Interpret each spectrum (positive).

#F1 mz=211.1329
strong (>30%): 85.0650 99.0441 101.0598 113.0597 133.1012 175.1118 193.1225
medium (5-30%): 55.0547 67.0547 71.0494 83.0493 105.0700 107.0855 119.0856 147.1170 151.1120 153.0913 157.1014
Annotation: Ion formula C12H19O3+; adduct and structure open. Confidence 1.00. It comes off at 3.8 min.
Annotated peaks: 55.0547 C4H7+ loss of C8H12O3; 67.0547 C5H7+ loss of C7H12O3; 71.0494 C4H7O+ loss of C8H12O2; 83.0493 C5H7O+ loss of C7H12O2; 85.0650 C5H9O+ loss of C7H10O2; 99.0441 C5H7O2+ loss of C7H12O; 101.0598 C5H9O2+ loss of C7H10O; 105.0700 C8H9+ loss of C4H10O3; 107.0855 C8H11+ loss of C4H8O3; 113.0597 C6H9O2+ loss of C6H10O; 119.0856 C9H11+ loss of C3H8O3; 133.1012 C10H13+ loss of C2H6O3; 147.1170 C11H15+ loss of CH2O2 + H2O; 151.1120 C10H15O+ loss of C2H4O2; 153.0913 C9H13O2+ loss of C3H6O; 157.1014 C12H13+ loss of 3 H2O; 175.1118 C12H15O+ loss of 2 H2O; 193.1225 C12H17O2+ loss of H2O

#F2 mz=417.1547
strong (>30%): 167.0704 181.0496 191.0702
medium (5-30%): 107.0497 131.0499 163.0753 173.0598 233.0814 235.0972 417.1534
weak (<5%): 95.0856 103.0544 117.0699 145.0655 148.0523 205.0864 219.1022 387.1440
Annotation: Ion formula C22H25O8+; adduct and structure open. Confidence 1.00. It comes off at 3.8 min.
Annotated peaks: 107.0497 C7H7O+; 117.0699 C9H9+; 131.0499 C9H7O+; 145.0655 C10H9O+; 163.0753 C10H11O2+; 167.0704 C9H11O3+; 173.0598 C11H9O2+; 181.0496 C9H9O4+; 191.0702 C11H11O3+; 205.0864 C12H13O3+; 233.0814 C13H13O4+ loss of C9H12O4; 235.0972 C13H15O4+ loss of C9H10O4; 387.1440 C21H23O7+ loss of CH2O; 417.1534 C22H25O8+ precursor

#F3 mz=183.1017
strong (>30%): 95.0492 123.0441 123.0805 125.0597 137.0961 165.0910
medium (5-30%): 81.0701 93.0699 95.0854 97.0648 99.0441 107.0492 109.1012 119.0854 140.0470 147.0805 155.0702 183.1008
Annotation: Ion formula C10H15O3+; adduct and structure open. Confidence 1.00. It comes off at 3.9 min.
Annotated peaks: 81.0701 C6H9+ loss of C4H6O3; 93.0699 C7H9+ loss of C3H6O3; 95.0492 C6H7O+ loss of C4H8O2; 95.0854 C7H11+ loss of C3H4O3; 97.0648 C6H9O+ loss of C4H6O2; 99.0441 C5H7O2+ loss of C5H8O; 107.0492 C7H7O+ loss of C3H8O2; 109.1012 C8H13+ loss of C2H2O3; 119.0854 C9H11+ loss of CH2O2 + H2O; 123.0441 C7H7O2+ loss of C3H8O; 123.0805 C8H11O+ loss of C2H4O2; 125.0597 C7H9O2+ loss of C3H6O; 137.0961 C9H13O+ loss of CH2O2; 140.0470 C7H8O3+•; 147.0805 C10H11O+ loss of 2 H2O; 155.0702 C8H11O3+ loss of C2H4; 165.0910 C10H13O2+ loss of H2O; 183.1008 C10H15O3+ precursor

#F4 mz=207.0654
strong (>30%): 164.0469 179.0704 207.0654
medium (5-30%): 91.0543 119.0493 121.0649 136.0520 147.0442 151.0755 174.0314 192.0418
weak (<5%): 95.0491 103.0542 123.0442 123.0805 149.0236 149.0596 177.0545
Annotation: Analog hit: 3,4-Dimethoxycinnamic acid | COc1ccc(C=CC(=O)O)cc1OC | [M+H-H2O]+ | delta +15.9949 | +O. 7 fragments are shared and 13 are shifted. That gives C11H11O4+. The link is tentative. It comes off at 3.9 min.
Annotated peaks: 91.0543 C7H7+ loss of C4H4O4; 95.0491 C6H7O+ loss of C5H4O3; 103.0542 C8H7+ loss of C3H4O4; 119.0493 C8H7O+ loss of C3H4O3; 121.0649 C8H9O+ loss of C3H2O3; 123.0442 C7H7O2+ loss of C4H4O2; 136.0520 C8H8O2+•; 147.0442 C9H7O2+ loss of C2H4O2; 149.0236 C8H5O3+ loss of C3H6O; 149.0596 C9H9O2+ loss of C2H2O2; 151.0755 C9H11O2+ loss of C2O2; 164.0469 C9H8O3+•; 177.0545 C10H9O3+ loss of CH2O; 179.0704 C10H11O3+ loss of CO; 192.0418 C10H8O4+•; 207.0654 C11H11O4+ precursor

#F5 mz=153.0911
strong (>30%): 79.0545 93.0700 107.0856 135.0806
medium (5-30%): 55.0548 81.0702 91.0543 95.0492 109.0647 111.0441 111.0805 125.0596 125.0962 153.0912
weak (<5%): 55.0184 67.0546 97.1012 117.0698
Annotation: Ion formula C9H13O2+; adduct and structure open. Confidence 1.00. It comes off at 4.0 min.
Annotated peaks: 55.0184 C3H3O+ loss of C6H10O; 55.0548 C4H7+ loss of C5H6O2; 67.0546 C5H7+ loss of C4H6O2; 79.0545 C6H7+ loss of C3H6O2; 81.0702 C6H9+ loss of C3H4O2; 91.0543 C7H7+ loss of C2H6O2; 93.0700 C7H9+ loss of C2H4O2; 95.0492 C6H7O+ loss of C3H6O; 97.1012 C7H13+ loss of C2O2; 107.0856 C8H11+ loss of CH2O2; 109.0647 C7H9O+ loss of C2H4O; 111.0441 C6H7O2+ loss of C3H6; 111.0805 C7H11O+ loss of C2H2O; 117.0698 C9H9+ loss of 2 H2O; 125.0596 C7H9O2+ loss of C2H4; 125.0962 C8H13O+ loss of CO; 135.0806 C9H11O+ loss of H2O; 153.0912 C9H13O2+ precursor

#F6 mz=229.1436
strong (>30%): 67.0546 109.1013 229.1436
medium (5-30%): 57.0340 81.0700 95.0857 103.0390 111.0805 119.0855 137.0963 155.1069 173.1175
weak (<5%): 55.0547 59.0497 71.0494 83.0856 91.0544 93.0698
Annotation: C12H21O4+; most likely C12H20O4 as [M+H]+. No structure assigned. Confidence 0.96. It comes off at 4.0 min.
Annotated peaks: 57.0340 C3H5O+ loss of C9H16O3; 59.0497 C3H7O+ loss of C9H14O3; 67.0546 C5H7+ loss of C7H14O4; 81.0700 C6H9+ loss of C6H12O4; 83.0856 C6H11+ loss of C6H10O4; 91.0544 C7H7+ loss of C5H14O4; 95.0857 C7H11+ loss of C5H10O4; 103.0390 C4H7O3+ loss of C8H14O; 109.1013 C8H13+ loss of C4H8O4; 111.0805 C7H11O+ loss of C5H10O3; 119.0855 C9H11+ loss of C3H10O4; 137.0963 C9H13O+ loss of C3H8O3; 155.1069 C9H15O2+ loss of C3H6O2; 173.1175 C9H17O3+ loss of C3H4O; 229.1436 C12H21O4+ precursor

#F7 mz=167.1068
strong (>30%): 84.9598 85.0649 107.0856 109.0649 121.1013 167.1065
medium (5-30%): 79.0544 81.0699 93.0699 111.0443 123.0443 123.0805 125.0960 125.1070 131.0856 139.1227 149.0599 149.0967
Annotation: Ion formula C10H15O2+; adduct and structure open. Confidence 1.00. It comes off at 4.0 min.
Annotated peaks: 79.0544 C6H7+ loss of C4H8O2; 81.0699 C6H9+ loss of C4H6O2; 85.0649 C5H9O+ loss of C5H6O; 93.0699 C7H9+ loss of C3H6O2; 107.0856 C8H11+ loss of C2H4O2; 109.0649 C7H9O+ loss of C3H6O; 111.0443 C6H7O2+ loss of C4H8; 121.1013 C9H13+ loss of CH2O2; 123.0443 C7H7O2+ loss of C3H8; 123.0805 C8H11O+ loss of C2H4O; 125.0960 C8H13O+ loss of C2H2O; 131.0856 C10H11+ loss of 2 H2O; 149.0967 C10H13O+ loss of H2O; 167.1065 C10H15O2+ precursor

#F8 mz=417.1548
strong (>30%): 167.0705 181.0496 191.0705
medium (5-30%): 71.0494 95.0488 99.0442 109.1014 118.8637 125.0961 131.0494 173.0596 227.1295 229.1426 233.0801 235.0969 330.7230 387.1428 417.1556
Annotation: Ion formula C22H25O8+; adduct and structure open. Confidence 1.00. It comes off at 4.1 min.
Annotated peaks: 71.0494 C4H7O+; 95.0488 C6H7O+; 99.0442 C5H7O2+; 109.1014 C8H13+; 125.0961 C8H13O+; 131.0494 C9H7O+; 167.0705 C9H11O3+; 173.0596 C11H9O2+; 181.0496 C9H9O4+; 191.0705 C11H11O3+; 235.0969 C13H15O4+ loss of C9H10O4; 417.1556 C22H25O8+ precursor

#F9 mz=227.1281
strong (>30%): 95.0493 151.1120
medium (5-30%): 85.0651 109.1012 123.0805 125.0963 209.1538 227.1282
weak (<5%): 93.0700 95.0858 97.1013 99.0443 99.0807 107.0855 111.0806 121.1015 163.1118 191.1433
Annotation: Ion formula C12H19O4+; adduct and structure open. Confidence 0.99. It comes off at 4.1 min.
Annotated peaks: 85.0651 C5H9O+ loss of C7H10O3; 93.0700 C7H9+ loss of C5H10O4; 95.0493 C6H7O+ loss of C6H12O3; 99.0443 C5H7O2+ loss of C7H12O2; 107.0855 C8H11+ loss of C4H8O4; 109.1012 C8H13+ loss of C4H6O4; 123.0805 C8H11O+ loss of C4H8O3; 125.0963 C8H13O+ loss of C4H6O3; 151.1120 C10H15O+ loss of C2H4O3; 227.1282 C12H19O4+ precursor

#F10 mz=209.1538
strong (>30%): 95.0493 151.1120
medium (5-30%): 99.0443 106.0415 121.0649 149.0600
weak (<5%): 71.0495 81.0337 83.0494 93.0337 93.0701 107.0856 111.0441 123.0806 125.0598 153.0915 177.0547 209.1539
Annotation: Ion formula C13H21O2+; adduct and structure open. Confidence 1.00. It comes off at 4.1 min.
Annotated peaks: 93.0701 C7H9+ loss of C6H12O2; 95.0493 C6H7O+ loss of C7H14O; 99.0443 C5H7O2+ loss of C8H14; 121.0649 C8H9O+ loss of C5H12O; 151.1120 C10H15O+ loss of C3H6O; 209.1539 C13H21O2+ precursor

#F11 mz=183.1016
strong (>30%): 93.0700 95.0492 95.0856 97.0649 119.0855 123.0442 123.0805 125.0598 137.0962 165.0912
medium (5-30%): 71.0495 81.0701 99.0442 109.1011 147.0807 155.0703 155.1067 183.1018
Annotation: Ion formula C10H15O3+; adduct and structure open. Confidence 1.00. It comes off at 4.2 min.
Annotated peaks: 71.0495 C4H7O+ loss of C6H8O2; 81.0701 C6H9+ loss of C4H6O3; 93.0700 C7H9+ loss of C3H6O3; 95.0492 C6H7O+ loss of C4H8O2; 95.0856 C7H11+ loss of C3H4O3; 97.0649 C6H9O+ loss of C4H6O2; 99.0442 C5H7O2+ loss of C5H8O; 109.1011 C8H13+ loss of C2H2O3; 119.0855 C9H11+ loss of CH2O2 + H2O; 123.0442 C7H7O2+ loss of C3H8O; 123.0805 C8H11O+ loss of C2H4O2; 125.0598 C7H9O2+ loss of C3H6O; 137.0962 C9H13O+ loss of CH2O2; 147.0807 C10H11O+ loss of 2 H2O; 155.0703 C8H11O3+ loss of C2H4; 155.1067 C9H15O2+ loss of CO; 165.0912 C10H13O2+ loss of H2O; 183.1018 C10H15O3+ precursor

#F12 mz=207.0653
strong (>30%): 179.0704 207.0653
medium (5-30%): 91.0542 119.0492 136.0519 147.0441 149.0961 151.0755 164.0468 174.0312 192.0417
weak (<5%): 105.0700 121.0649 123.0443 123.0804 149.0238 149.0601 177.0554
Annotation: C11H11O4+; most likely C11H10O4 as [M+H]+. No structure assigned. Confidence 0.95. It comes off at 4.2 min.
Annotated peaks: 91.0542 C7H7+ loss of C4H4O4; 105.0700 C8H9+ loss of C3H2O4; 119.0492 C8H7O+ loss of C3H4O3; 121.0649 C8H9O+ loss of C3H2O3; 123.0443 C7H7O2+ loss of C4H4O2; 123.0804 C8H11O+ loss of C3O3; 136.0519 C8H8O2+•; 147.0441 C9H7O2+ loss of C2H4O2; 149.0238 C8H5O3+ loss of C3H6O; 149.0601 C9H9O2+ loss of C2H2O2; 151.0755 C9H11O2+ loss of C2O2; 164.0468 C9H8O3+•; 174.0312 C10H6O3+•; 177.0554 C10H9O3+ loss of CH2O; 179.0704 C10H11O3+ loss of CO; 192.0417 C10H8O4+•; 207.0653 C11H11O4+ precursor

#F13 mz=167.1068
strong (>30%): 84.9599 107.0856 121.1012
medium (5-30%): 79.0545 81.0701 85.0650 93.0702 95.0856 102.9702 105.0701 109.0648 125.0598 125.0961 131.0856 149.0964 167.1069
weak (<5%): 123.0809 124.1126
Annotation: Ion formula C10H15O2+; adduct and structure open. Confidence 1.00. It comes off at 4.3 min.
Annotated peaks: 79.0545 C6H7+ loss of C4H8O2; 81.0701 C6H9+ loss of C4H6O2; 85.0650 C5H9O+ loss of C5H6O; 93.0702 C7H9+ loss of C3H6O2; 95.0856 C7H11+ loss of C3H4O2; 105.0701 C8H9+ loss of C2H6O2; 107.0856 C8H11+ loss of C2H4O2; 109.0648 C7H9O+ loss of C3H6O; 121.1012 C9H13+ loss of CH2O2; 123.0809 C8H11O+ loss of C2H4O; 125.0598 C7H9O2+ loss of C3H6; 125.0961 C8H13O+ loss of C2H2O; 131.0856 C10H11+ loss of 2 H2O; 149.0964 C10H13O+ loss of H2O; 167.1069 C10H15O2+ precursor

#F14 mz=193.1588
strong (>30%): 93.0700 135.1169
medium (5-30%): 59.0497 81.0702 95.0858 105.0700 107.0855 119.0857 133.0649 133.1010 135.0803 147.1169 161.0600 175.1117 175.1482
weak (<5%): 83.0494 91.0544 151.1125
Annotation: C13H21O+; most likely C13H20O as [M+H]+. No structure assigned. Confidence 0.70. It comes off at 4.3 min.
Annotated peaks: 59.0497 C3H7O+ loss of C10H14; 81.0702 C6H9+ loss of C7H12O; 83.0494 C5H7O+ loss of C8H14; 91.0544 C7H7+ loss of C6H14O; 93.0700 C7H9+ loss of C6H12O; 95.0858 C7H11+ loss of C6H10O; 105.0700 C8H9+ loss of C5H12O; 107.0855 C8H11+ loss of C5H10O; 119.0857 C9H11+ loss of C4H10O; 133.1010 C10H13+ loss of C3H8O; 135.0803 C9H11O+ loss of C4H10; 135.1169 C10H15+ loss of C3H6O; 147.1169 C11H15+ loss of C2H6O; 175.1482 C13H19+ loss of H2O
Structure candidates for C13H20O [M+H]+, most likely first: 0.29 1-(3-methyl-6-prop-1-en-2-ylcyclohex-2-en-1-yl)propan-2-one, C=C(C)C1CCC(C)=CC1CC(C)=O; 0.12 4-(6,6-dimethyl-2-bicyclo[3.1.1]hept-2-enyl)butan-2-one, CC(=O)CCC1=CCC2CC1C2(C)C; 0.12 CC(=O)CCC1=C(C)C=CCC1(C)C; 0.06 .beta.-Pinene, 3-(acetylmethyl)-, C=C1C(CC(C)=O)CC2CC1C2(C)C; 0.05 1-(3,7,7-trimethyl-2-bicyclo[4.1.0]hept-3-enyl)propan-2-one, CC(=O)CC1C(C)=CCC2C1C2(C)C; 0.36 other

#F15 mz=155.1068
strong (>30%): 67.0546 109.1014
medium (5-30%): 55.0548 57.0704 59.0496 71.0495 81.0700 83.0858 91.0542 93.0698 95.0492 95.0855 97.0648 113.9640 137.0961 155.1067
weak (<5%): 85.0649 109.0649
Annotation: C9H15O2+; most likely C9H14O2 as [M+H]+. No structure assigned. Confidence 0.83. It comes off at 4.4 min.
Annotated peaks: 55.0548 C4H7+ loss of C5H8O2; 57.0704 C4H9+ loss of C5H6O2; 59.0496 C3H7O+ loss of C6H8O; 67.0546 C5H7+ loss of C4H8O2; 71.0495 C4H7O+ loss of C5H8O; 81.0700 C6H9+ loss of C3H6O2; 83.0858 C6H11+ loss of C3H4O2; 85.0649 C5H9O+ loss of C4H6O; 91.0542 C7H7+ loss of C2H8O2; 93.0698 C7H9+ loss of C2H6O2; 95.0492 C6H7O+ loss of C3H8O; 95.0855 C7H11+ loss of C2H4O2; 97.0648 C6H9O+ loss of C3H6O; 109.0649 C7H9O+ loss of C2H6O; 109.1014 C8H13+ loss of CH2O2; 137.0961 C9H13O+ loss of H2O; 155.1067 C9H15O2+ precursor

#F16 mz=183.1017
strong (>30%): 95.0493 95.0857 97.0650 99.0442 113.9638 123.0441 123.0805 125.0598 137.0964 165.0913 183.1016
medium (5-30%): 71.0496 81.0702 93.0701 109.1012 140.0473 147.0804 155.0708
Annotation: Ion formula C10H15O3+; adduct and structure open. Confidence 1.00. It comes off at 4.4 min.
Annotated peaks: 71.0496 C4H7O+ loss of C6H8O2; 81.0702 C6H9+ loss of C4H6O3; 93.0701 C7H9+ loss of C3H6O3; 95.0493 C6H7O+ loss of C4H8O2; 95.0857 C7H11+ loss of C3H4O3; 97.0650 C6H9O+ loss of C4H6O2; 99.0442 C5H7O2+ loss of C5H8O; 109.1012 C8H13+ loss of C2H2O3; 123.0441 C7H7O2+ loss of C3H8O; 123.0805 C8H11O+ loss of C2H4O2; 125.0598 C7H9O2+ loss of C3H6O; 137.0964 C9H13O+ loss of CH2O2; 140.0473 C7H8O3+•; 147.0804 C10H11O+ loss of 2 H2O; 155.0708 C8H11O3+ loss of C2H4; 165.0913 C10H13O2+ loss of H2O; 183.1016 C10H15O3+ precursor

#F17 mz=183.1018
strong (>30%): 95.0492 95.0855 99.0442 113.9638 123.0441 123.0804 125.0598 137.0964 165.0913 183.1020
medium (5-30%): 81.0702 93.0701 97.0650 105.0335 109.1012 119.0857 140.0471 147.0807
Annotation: Ion formula C10H15O3+; adduct and structure open. Confidence 1.00. It comes off at 4.7 min.
Annotated peaks: 81.0702 C6H9+ loss of C4H6O3; 93.0701 C7H9+ loss of C3H6O3; 95.0492 C6H7O+ loss of C4H8O2; 95.0855 C7H11+ loss of C3H4O3; 97.0650 C6H9O+ loss of C4H6O2; 99.0442 C5H7O2+ loss of C5H8O; 105.0335 C7H5O+ loss of C3H10O2; 109.1012 C8H13+ loss of C2H2O3; 119.0857 C9H11+ loss of CH2O2 + H2O; 123.0441 C7H7O2+ loss of C3H8O; 123.0804 C8H11O+ loss of C2H4O2; 125.0598 C7H9O2+ loss of C3H6O; 137.0964 C9H13O+ loss of CH2O2; 140.0471 C7H8O3+•; 147.0807 C10H11O+ loss of 2 H2O; 165.0913 C10H13O2+ loss of H2O; 183.1020 C10H15O3+ precursor

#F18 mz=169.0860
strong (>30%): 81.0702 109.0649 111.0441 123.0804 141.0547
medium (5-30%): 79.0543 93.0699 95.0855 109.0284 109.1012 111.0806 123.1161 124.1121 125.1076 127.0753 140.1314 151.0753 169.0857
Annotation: C9H13O3+; most likely C9H12O3 as [M+H]+. No structure assigned. Confidence 0.78. It comes off at 4.9 min.
Annotated peaks: 79.0543 C6H7+ loss of C3H6O3; 81.0702 C6H9+ loss of C3H4O3; 93.0699 C7H9+ loss of C2H4O3; 95.0855 C7H11+ loss of C2H2O3; 109.0284 C6H5O2+ loss of C3H8O; 109.0649 C7H9O+ loss of C2H4O2; 111.0441 C6H7O2+ loss of C3H6O; 111.0806 C7H11O+ loss of C2H2O2; 123.0804 C8H11O+ loss of CH2O2; 127.0753 C7H11O2+ loss of C2H2O; 141.0547 C7H9O3+ loss of C2H4; 151.0753 C9H11O2+ loss of H2O; 169.0857 C9H13O3+ precursor
Structure candidates for C9H12O3 [M+H]+, most likely first: 0.24 3-methyl-2-(3-oxobutyl)-2H-furan-5-one, CC(=O)CCC1OC(=O)C=C1C; 0.08 CC(=O)CCC1=C(C)COC1=O (in silico); 0.05 3,5-dimethyl-5-(2-oxopropyl)furan-2-one, CC(=O)CC1(C)C=C(C)C(=O)O1; 0.03 2-(3-oxobutyl)cyclopentane-1,3-dione, CC(=O)CCC1C(=O)CCC1=O; 0.60 other

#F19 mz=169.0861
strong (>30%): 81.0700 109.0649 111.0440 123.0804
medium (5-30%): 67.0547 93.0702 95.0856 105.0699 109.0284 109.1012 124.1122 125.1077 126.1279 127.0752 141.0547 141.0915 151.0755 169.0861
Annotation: C9H13O3+; most likely C9H12O3 as [M+H]+. No structure assigned. Confidence 0.79. It comes off at 5.4 min.
Annotated peaks: 67.0547 C5H7+ loss of C4H6O3; 81.0700 C6H9+ loss of C3H4O3; 93.0702 C7H9+ loss of C2H4O3; 95.0856 C7H11+ loss of C2H2O3; 105.0699 C8H9+ loss of CH2O2 + H2O; 109.0284 C6H5O2+ loss of C3H8O; 109.0649 C7H9O+ loss of C2H4O2; 111.0440 C6H7O2+ loss of C3H6O; 123.0804 C8H11O+ loss of CH2O2; 127.0752 C7H11O2+ loss of C2H2O; 141.0547 C7H9O3+ loss of C2H4; 141.0915 C8H13O2+ loss of CO; 151.0755 C9H11O2+ loss of H2O; 169.0861 C9H13O3+ precursor
Structure candidates for C9H12O3 [M+H]+, most likely first: 0.24 3-methyl-2-(3-oxobutyl)-2H-furan-5-one, CC(=O)CCC1OC(=O)C=C1C; 0.08 CC(=O)CCC1=C(C)COC1=O (in silico); 0.05 3,5-dimethyl-5-(2-oxopropyl)furan-2-one, CC(=O)CC1(C)C=C(C)C(=O)O1; 0.03 2-(3-oxobutyl)cyclopentane-1,3-dione, CC(=O)CCC1C(=O)CCC1=O; 0.60 other

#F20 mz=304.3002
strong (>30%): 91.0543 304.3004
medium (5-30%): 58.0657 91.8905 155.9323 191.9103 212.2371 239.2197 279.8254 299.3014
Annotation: [M]+ of C21H38N: Benzododecinium, CCCCCCCCCCCC[N+](C)(C)Cc1ccccc1, or an isomer much like it. Class: Benzene and substituted derivatives. Confidence 0.93. It comes off at 5.6 min.
Annotated peaks: 58.0657 C3H8N+; 91.0543 C7H7+; 212.2371 C14H30N+ loss of C7H8; 304.3004 C21H38N+ precursor
Structure candidates for C21H38N [M]+, most likely first: 0.93 Benzododecinium, CCCCCCCCCCCC[N+](C)(C)Cc1ccccc1; 0.07 other

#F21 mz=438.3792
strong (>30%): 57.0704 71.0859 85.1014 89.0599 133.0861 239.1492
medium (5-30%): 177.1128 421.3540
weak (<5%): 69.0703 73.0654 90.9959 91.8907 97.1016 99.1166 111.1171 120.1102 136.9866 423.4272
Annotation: C23H52NO6+; most likely C23H48O6 as [M+NH4]+. No structure assigned. Confidence 0.98. It comes off at 5.9 min.
Annotated peaks: 57.0704 C4H9+; 71.0859 C5H11+; 85.1014 C6H13+; 239.1492 C10H23O6+ loss of C13H29N; 421.3540 C23H49O6+ loss of NH3
Structure candidates for C23H48O6 [M+NH4]+, most likely first: 0.30 2-[2-[2-[2-(2-tridecoxyethoxy)ethoxy]ethoxy]ethoxy]ethanol, CCCCCCCCCCCCCOCCOCCOCCOCCOCCO; 0.70 other

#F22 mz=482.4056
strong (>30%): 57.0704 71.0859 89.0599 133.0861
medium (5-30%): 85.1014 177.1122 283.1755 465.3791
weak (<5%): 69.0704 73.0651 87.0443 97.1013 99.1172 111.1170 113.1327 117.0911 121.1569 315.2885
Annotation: C25H56NO7+; most likely C25H52O7 as [M+NH4]+. No structure assigned. Confidence 0.99. It comes off at 5.9 min.
Annotated peaks: 57.0704 C4H9+; 71.0859 C5H11+; 85.1014 C6H13+; 111.1170 C8H15+; 283.1755 C12H27O7+ loss of C13H29N; 465.3791 C25H53O7+ loss of NH3
Structure candidates for C25H52O7 [M+NH4]+, most likely first: 0.30 CCCCCCCCCCCCCOCCOCCOCCOCCOCCOCCO; 0.11 CC(C)CCCCCCCCCCOCCOCCOCCOCCOCCOCCO; 0.59 other

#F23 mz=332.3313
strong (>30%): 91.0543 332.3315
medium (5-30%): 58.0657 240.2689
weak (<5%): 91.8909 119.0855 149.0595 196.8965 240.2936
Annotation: Ion formula C23H42N+; adduct and structure open. Confidence 1.00. It comes off at 5.9 min.
Annotated peaks: 58.0657 C3H8N+; 91.0543 C7H7+; 119.0855 C9H11+; 240.2689 C16H34N+ loss of C7H8; 332.3315 C23H42N+ precursor

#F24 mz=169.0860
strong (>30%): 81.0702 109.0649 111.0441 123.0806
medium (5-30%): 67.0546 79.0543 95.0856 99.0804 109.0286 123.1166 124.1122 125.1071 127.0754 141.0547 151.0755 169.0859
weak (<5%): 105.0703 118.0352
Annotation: C9H13O3+; most likely C9H12O3 as [M+H]+. No structure assigned. Confidence 0.80. It comes off at 6.0 min.
Annotated peaks: 67.0546 C5H7+ loss of C4H6O3; 79.0543 C6H7+ loss of C3H6O3; 81.0702 C6H9+ loss of C3H4O3; 95.0856 C7H11+ loss of C2H2O3; 99.0804 C6H11O+ loss of C3H2O2; 105.0703 C8H9+ loss of CH2O2 + H2O; 109.0286 C6H5O2+ loss of C3H8O; 109.0649 C7H9O+ loss of C2H4O2; 111.0441 C6H7O2+ loss of C3H6O; 123.0806 C8H11O+ loss of CH2O2; 127.0754 C7H11O2+ loss of C2H2O; 141.0547 C7H9O3+ loss of C2H4; 151.0755 C9H11O2+ loss of H2O; 169.0859 C9H13O3+ precursor
Structure candidates for C9H12O3 [M+H]+, most likely first: 0.24 3-methyl-2-(3-oxobutyl)-2H-furan-5-one, CC(=O)CCC1OC(=O)C=C1C; 0.08 CC(=O)CCC1=C(C)COC1=O (in silico); 0.05 3,5-dimethyl-5-(2-oxopropyl)furan-2-one, CC(=O)CC1(C)C=C(C)C(=O)O1; 0.03 2-(3-oxobutyl)cyclopentane-1,3-dione, CC(=O)CCC1C(=O)CCC1=O; 0.60 other

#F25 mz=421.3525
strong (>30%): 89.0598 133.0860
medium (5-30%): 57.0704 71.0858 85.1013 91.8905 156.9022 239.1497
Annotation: C23H49O6+; most likely C23H48O6 as [M+H]+. No structure assigned. Confidence 0.97. It comes off at 6.2 min.
Annotated peaks: 57.0704 C4H9+; 71.0858 C5H11+; 85.1013 C6H13+; 239.1497 C10H23O6+ loss of C13H26
Structure candidates for C23H48O6 [M+H]+, most likely first: 0.48 2-[2-[2-[2-(2-tridecoxyethoxy)ethoxy]ethoxy]ethoxy]ethanol, CCCCCCCCCCCCCOCCOCCOCCOCCOCCO; 0.52 other

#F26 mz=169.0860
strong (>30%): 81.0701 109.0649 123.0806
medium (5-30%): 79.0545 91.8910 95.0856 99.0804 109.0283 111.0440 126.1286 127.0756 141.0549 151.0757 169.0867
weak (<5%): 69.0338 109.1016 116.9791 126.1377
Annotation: C9H13O3+; most likely C9H12O3 as [M+H]+. No structure assigned. Confidence 0.79. It comes off at 6.4 min.
Annotated peaks: 69.0338 C4H5O+ loss of C5H8O2; 79.0545 C6H7+ loss of C3H6O3; 81.0701 C6H9+ loss of C3H4O3; 95.0856 C7H11+ loss of C2H2O3; 99.0804 C6H11O+ loss of C3H2O2; 109.0283 C6H5O2+ loss of C3H8O; 109.0649 C7H9O+ loss of C2H4O2; 111.0440 C6H7O2+ loss of C3H6O; 123.0806 C8H11O+ loss of CH2O2; 127.0756 C7H11O2+ loss of C2H2O; 141.0549 C7H9O3+ loss of C2H4; 151.0757 C9H11O2+ loss of H2O; 169.0867 C9H13O3+ precursor
Structure candidates for C9H12O3 [M+H]+, most likely first: 0.24 3-methyl-2-(3-oxobutyl)-2H-furan-5-one, CC(=O)CCC1OC(=O)C=C1C; 0.08 CC(=O)CCC1=C(C)COC1=O (in silico); 0.05 3,5-dimethyl-5-(2-oxopropyl)furan-2-one, CC(=O)CC1(C)C=C(C)C(=O)O1; 0.03 2-(3-oxobutyl)cyclopentane-1,3-dione, CC(=O)CCC1C(=O)CCC1=O; 0.60 other

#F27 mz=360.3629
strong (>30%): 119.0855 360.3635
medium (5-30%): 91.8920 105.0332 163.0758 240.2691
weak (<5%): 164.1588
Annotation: C25H46N+; most likely C25H46N as [M]+. No structure assigned. Confidence 0.95. It comes off at 6.4 min.
Annotated peaks: 119.0855 C9H11+; 240.2691 C16H34N+ loss of C9H12; 360.3635 C25H46N+ precursor
Structure candidates for C25H46N [M]+, most likely first: 0.47 (4-ethylphenyl)methyl-dimethyl-tetradecylazanium, CCCCCCCCCCCCCC[N+](C)(C)Cc1ccc(CC)cc1; 0.53 other

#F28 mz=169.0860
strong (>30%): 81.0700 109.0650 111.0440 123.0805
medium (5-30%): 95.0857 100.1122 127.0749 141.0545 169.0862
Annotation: C9H13O3+; most likely C9H12O3 as [M+H]+. No structure assigned. Confidence 0.79. It comes off at 6.6 min.
Annotated peaks: 81.0700 C6H9+ loss of C3H4O3; 95.0857 C7H11+ loss of C2H2O3; 109.0650 C7H9O+ loss of C2H4O2; 111.0440 C6H7O2+ loss of C3H6O; 123.0805 C8H11O+ loss of CH2O2; 127.0749 C7H11O2+ loss of C2H2O; 141.0545 C7H9O3+ loss of C2H4; 169.0862 C9H13O3+ precursor
Structure candidates for C9H12O3 [M+H]+, most likely first: 0.24 3-methyl-2-(3-oxobutyl)-2H-furan-5-one, CC(=O)CCC1OC(=O)C=C1C; 0.08 CC(=O)CCC1=C(C)COC1=O (in silico); 0.05 3,5-dimethyl-5-(2-oxopropyl)furan-2-one, CC(=O)CC1(C)C=C(C)C(=O)O1; 0.03 2-(3-oxobutyl)cyclopentane-1,3-dione, CC(=O)CCC1C(=O)CCC1=O; 0.60 other

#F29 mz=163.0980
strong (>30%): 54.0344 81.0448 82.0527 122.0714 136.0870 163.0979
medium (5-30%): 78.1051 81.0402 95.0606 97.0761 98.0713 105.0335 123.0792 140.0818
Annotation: Ion formula C8H11N4+; adduct and structure open. Confidence 1.00. It comes off at 8.0 min.
Annotated peaks: 54.0344 C3H4N+ loss of C5H7N3; 81.0448 C4H5N2+ loss of C4H6N2; 95.0606 C5H7N2+ loss of C3H4N2; 97.0761 C5H9N2+ loss of C3H2N2; 98.0713 C4H8N3+ loss of C4H3N; 122.0714 C6H8N3+ loss of C2H3N; 123.0792 C6H9N3+•; 136.0870 C7H10N3+ loss of HCN; 163.0979 C8H11N4+ precursor

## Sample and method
Organism or sample type: Homo sapiens
Mass spectrometer: Q Exactive
Material: skin swab
Title: Pharm vs Control Skin study
